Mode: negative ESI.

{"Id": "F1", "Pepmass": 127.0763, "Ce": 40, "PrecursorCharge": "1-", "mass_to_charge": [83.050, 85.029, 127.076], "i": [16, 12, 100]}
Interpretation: Likely formula C7H12O2 ([M-H]-, ion C7H11O2-). (p = 0.98). RT = 0.9 min.
Peak formulas, by exact mass: 83.050 C5H7O-; 85.029 C4H5O2-; 127.076 C7H11O2- (precursor)

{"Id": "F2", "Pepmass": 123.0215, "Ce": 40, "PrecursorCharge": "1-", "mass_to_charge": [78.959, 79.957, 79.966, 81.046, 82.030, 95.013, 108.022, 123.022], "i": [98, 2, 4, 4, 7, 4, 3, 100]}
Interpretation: Likely formula C3H9O3P ([M-H]-, ion C3H8O3P-). (p = 0.97). RT = 1.0 min.
Peak formulas, by exact mass: 78.959 O3P-; 123.022 C3H8O3P- (precursor)
Candidates for C3H9O3P [M-H]-, with the chance of each: propylphosphonic acid, CCCP(=O)(O)O, p=0.28; propan-2-ylphosphonic acid, CC(C)P(=O)(O)O, p=0.09; something else, p=0.63

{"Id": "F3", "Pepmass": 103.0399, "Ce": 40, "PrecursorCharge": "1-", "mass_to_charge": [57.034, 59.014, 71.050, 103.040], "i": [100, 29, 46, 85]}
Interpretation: Composition C4H7O3-; not identified further. (p = 1.00). RT = 0.8 min.
Peak formulas, by exact mass: 57.034 C3H5O-; 59.014 C2H3O2-; 103.040 C4H7O3- (precursor)

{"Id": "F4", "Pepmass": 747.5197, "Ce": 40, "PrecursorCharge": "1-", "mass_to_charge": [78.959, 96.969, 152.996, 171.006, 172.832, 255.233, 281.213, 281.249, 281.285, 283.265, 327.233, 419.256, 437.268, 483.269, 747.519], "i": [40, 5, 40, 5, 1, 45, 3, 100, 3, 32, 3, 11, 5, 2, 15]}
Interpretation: PG 16:0_18:1, C40H77O10P, [M-H]-; phosphatidylglycerol (or its isomer BMP) by its class-specific fragments. Chain lengths come from the fragments; sn-positions and double-bond positions are open. RT = 1.2 min.
Peak formulas, by exact mass: 78.959 O3P-; 96.969 H2O4P-; 152.996 C3H6O5P-; 171.006 C3H8O6P-; 255.233 C16H31O2-; 281.249 C18H33O2-; 283.265 C18H35O2-; 419.256 C21H40O6P-; 437.268 C21H42O7P-; 747.519 C40H76O10P- (precursor)

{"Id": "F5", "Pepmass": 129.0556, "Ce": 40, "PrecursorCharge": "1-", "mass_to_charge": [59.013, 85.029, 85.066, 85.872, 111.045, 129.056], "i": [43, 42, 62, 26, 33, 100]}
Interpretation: Composition C6H9O3-; not identified further. (p = 1.00). RT = 1.0 min.
Peak formulas, by exact mass: 59.013 C2H3O2-; 85.029 C4H5O2-; 85.066 C5H9O-; 111.045 C6H7O2-; 129.056 C6H9O3- (precursor)

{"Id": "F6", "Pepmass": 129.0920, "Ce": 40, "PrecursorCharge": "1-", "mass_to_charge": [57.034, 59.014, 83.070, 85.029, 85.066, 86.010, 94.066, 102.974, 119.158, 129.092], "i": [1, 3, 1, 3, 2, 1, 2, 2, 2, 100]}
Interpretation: Likely formula C7H14O2 ([M-H]-, ion C7H13O2-). (p = 0.95). RT = 1.1 min.
Peak formulas, by exact mass: 57.034 C3H5O-; 59.014 C2H3O2-; 85.029 C4H5O2-; 85.066 C5H9O-; 129.092 C7H13O2- (precursor)
Candidates for C7H14O2 [M-H]-, with the chance of each: pentyl acetate, CCCCCOC(C)=O, p=0.10; Isoamyl acetate, CC(=O)OCCC(C)C, p=0.03; something else, p=0.87

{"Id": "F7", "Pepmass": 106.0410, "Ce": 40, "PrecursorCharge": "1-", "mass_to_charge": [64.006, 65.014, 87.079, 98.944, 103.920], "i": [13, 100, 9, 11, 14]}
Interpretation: Likely formula C5H5N3 ([M-H]-, ion C5H4N3-). (p = 0.95). RT = 1.1 min.
Peak formulas, by exact mass: 64.006 C3N2-•; 65.014 C3HN2-
Candidates for C5H5N3 [M-H]-, with the chance of each: 5-isocyano-2-methyl-1H-imidazole, [C-]#[N+]c1cnc(C)[nH]1, p=0.15; 5H-imidazo[1,2-b]pyrazole, c1cn2[nH]ccc2n1, p=0.06; something else, p=0.79

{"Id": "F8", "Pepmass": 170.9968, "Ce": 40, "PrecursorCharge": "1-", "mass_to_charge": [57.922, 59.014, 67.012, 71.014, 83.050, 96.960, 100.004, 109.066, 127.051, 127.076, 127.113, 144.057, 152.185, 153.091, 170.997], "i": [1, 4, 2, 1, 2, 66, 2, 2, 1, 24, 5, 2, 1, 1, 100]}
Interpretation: Composition C3H7O6S-; not identified further. (p = 0.91). RT = 0.9 min.
Peak formulas, by exact mass: 59.014 C2H3O2-; 96.960 HO4S-; 170.997 C3H7O6S- (precursor)

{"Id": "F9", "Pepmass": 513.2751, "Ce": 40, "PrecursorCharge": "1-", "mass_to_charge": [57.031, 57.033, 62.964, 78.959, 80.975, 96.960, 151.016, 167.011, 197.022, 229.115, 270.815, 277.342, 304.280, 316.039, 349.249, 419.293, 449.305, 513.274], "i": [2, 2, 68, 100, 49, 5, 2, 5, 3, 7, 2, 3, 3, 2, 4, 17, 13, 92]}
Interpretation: Ion C23H47O8P2-; neutral C23H48O8P2, RDBE 1; structure open. RT = 1.2 min.
Peak formulas, by exact mass: 78.959 O3P-; 80.975 H2O3P-; 167.011 C4H8O5P-; 419.293 C22H44O5P-; 513.274 C23H47O8P2- (precursor)

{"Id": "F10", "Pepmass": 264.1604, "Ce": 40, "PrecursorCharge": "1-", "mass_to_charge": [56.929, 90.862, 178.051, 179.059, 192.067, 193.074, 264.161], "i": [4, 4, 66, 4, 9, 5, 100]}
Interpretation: Likely formula C15H23NO3 ([M-H]-, ion C15H22NO3-). (p = 0.98). RT = 1.1 min.
Peak formulas, by exact mass: 178.051 C9H8NO3-; 192.067 C10H10NO3-; 264.161 C15H22NO3- (precursor)

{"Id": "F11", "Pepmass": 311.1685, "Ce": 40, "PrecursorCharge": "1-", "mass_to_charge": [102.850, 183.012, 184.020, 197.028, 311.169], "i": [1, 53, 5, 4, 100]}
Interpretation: Likely formula C17H28O3S ([M-H]-, ion C17H27O3S-). (p = 0.99). RT = 0.8 min.
Peak formulas, by exact mass: 183.012 C8H7O3S-; 197.028 C9H9O3S-; 311.169 C17H27O3S- (precursor)
Candidates for C17H28O3S [M-H]-, with the chance of each: 4-undecan-3-ylbenzenesulfonic acid, CCCCCCCCC(CC)c1ccc(S(=O)(=O)O)cc1, p=0.13; 4-undecan-6-ylbenzenesulfonic acid, CCCCCC(CCCCC)c1ccc(S(=O)(=O)O)cc1, p=0.11; C11-LAS, CCCCCCC(CCCC)c1ccc(S(=O)(=O)O)cc1, p=0.07; 4-undecan-2-ylbenzenesulfonic acid, CCCCCCCCCC(C)c1ccc(S(=O)(=O)O)cc1, p=0.07; something else, p=0.62

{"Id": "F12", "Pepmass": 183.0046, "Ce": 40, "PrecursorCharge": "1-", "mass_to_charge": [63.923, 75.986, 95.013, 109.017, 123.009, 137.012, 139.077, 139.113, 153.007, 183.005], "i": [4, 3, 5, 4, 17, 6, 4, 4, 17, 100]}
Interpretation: 2,4-Dinitrophenol, C6H4N2O5, [M-H]-, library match (level 2). SMILES O=[N+]([O-])c1ccc(O)c([N+](=O)[O-])c1. RT = 1.1 min.
Peak formulas, by exact mass: 95.013 C5H3O2-; 109.017 C5H3NO2-•; 183.005 C6H3N2O5- (precursor)

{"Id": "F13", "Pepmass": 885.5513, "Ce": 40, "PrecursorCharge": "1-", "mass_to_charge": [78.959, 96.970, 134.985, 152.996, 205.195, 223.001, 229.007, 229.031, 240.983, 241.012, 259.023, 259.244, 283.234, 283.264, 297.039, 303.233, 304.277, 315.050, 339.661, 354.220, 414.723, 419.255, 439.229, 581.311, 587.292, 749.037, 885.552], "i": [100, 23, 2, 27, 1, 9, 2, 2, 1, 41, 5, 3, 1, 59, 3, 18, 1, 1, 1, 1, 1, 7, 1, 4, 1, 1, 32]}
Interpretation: [M-H]- of PI 18:0_20:4, C47H83O13P (rule-based lipid annotation). RT = 1.2 min.
Peak formulas, by exact mass: 78.959 O3P-; 96.970 H2O4P-; 152.996 C3H6O5P-; 223.001 C6H8O7P-; 241.012 C6H10O8P-; 283.264 C18H35O2-; 303.233 C20H31O2-; 419.255 C21H40O6P-; 885.552 C47H82O13P- (precursor)

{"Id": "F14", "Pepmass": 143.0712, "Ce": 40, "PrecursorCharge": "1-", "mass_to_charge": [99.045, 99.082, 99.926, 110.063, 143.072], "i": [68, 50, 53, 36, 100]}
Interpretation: Composition C7H11O3-; not identified further. (p = 0.98). RT = 0.8 min.
Peak formulas, by exact mass: 99.045 C5H7O2-; 99.082 C6H11O-; 143.072 C7H11O3- (precursor)

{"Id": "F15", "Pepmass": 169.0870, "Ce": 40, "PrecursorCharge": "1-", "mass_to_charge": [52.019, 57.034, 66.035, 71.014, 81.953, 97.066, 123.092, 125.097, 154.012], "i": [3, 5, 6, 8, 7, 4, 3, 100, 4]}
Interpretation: Likely formula C9H14O3 ([M-H]-, ion C9H13O3-). (p = 0.97). RT = 1.0 min.
Peak formulas, by exact mass: 57.034 C3H5O-; 71.014 C3H3O2-; 97.066 C6H9O-; 125.097 C8H13O-
Candidates for C9H14O3 [M-H]-, with the chance of each: CC(=O)C1CC(C(=O)O)C1(C)C, p=0.07; 2,2-dimethyl-4-oxocyclohexane-1-carboxylic acid, CC1(C)CC(=O)CCC1C(=O)O, p=0.07; 3,3-dimethyl-4-oxocyclohexane-1-carboxylic acid, CC1(C)CC(C(=O)O)CCC1=O, p=0.05; 2,2-dimethyl-5-oxocyclohexane-1-carboxylic acid, CC1(C)CCC(=O)CC1C(=O)O, p=0.04; 1-methyl-2-oxabicyclo[2.2.2]octane-3-carboxylic acid, CC12CCC(CC1)C(C(=O)O)O2, p=0.03; something else, p=0.74

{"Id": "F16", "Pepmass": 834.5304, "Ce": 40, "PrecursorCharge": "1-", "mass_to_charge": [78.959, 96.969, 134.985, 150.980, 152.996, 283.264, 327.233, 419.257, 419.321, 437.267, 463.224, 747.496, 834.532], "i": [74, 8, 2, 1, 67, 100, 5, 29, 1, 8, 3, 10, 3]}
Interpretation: phosphatidylserine; PS 18:0_22:6; C46H78NO10P; [M-H]-. RT = 1.2 min.
Peak formulas, by exact mass: 78.959 O3P-; 96.969 H2O4P-; 152.996 C3H6O5P-; 283.264 C18H35O2-; 327.233 C22H31O2-; 419.257 C21H40O6P-; 437.267 C21H42O7P-; 747.496 C43H72O8P-; 834.532 C46H77NO10P- (precursor)

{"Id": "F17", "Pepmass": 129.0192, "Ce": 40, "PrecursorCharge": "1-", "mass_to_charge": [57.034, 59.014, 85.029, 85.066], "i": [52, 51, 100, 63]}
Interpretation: Composition C5H5O4-; not identified further. (p = 1.00). RT = 0.9 min.
Peak formulas, by exact mass: 57.034 C3H5O-; 59.014 C2H3O2-; 85.029 C4H5O2-

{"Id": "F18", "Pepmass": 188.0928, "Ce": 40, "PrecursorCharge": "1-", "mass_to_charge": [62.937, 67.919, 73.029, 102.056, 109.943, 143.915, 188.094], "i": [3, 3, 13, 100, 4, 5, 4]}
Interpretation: Likely formula C8H15NO4 ([M-H]-, ion C8H14NO4-). (p = 0.99). RT = 1.0 min.
Peak formulas, by exact mass: 73.029 C3H5O2-; 102.056 C4H8NO2-; 188.094 C8H14NO4- (precursor)
Candidates for C8H15NO4 [M-H]-, with the chance of each: 3-(2-carboxypropylamino)-2-methylpropanoic acid, CC(CNCC(C)C(=O)O)C(=O)O, p=0.32; methyl 3-[(3-methoxy-3-oxopropyl)amino]propanoate, COC(=O)CCNCCC(=O)OC, p=0.05; something else, p=0.63

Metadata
Acquired on: Thermo Q Exactive HF-X Orbitrap
Study design: Untargeted metabolomics of mouse cortex and hippocampus compares normal daily sleep, rebound sleep after gentle sleep deprivation, and sickness sleep after LPS injection. All samples were collected at the same time of day to remove circadian effects.
Preparation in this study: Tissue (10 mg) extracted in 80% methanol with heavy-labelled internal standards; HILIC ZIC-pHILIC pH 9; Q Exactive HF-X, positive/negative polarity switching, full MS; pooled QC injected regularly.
Sample: method: data-dependent MS/MS, negative mode; run type: pooled QC; chromatography: HILIC; SeQuant ZIC- pHILIC (150 x 2.1mm,5um); material: Brain
Dataset: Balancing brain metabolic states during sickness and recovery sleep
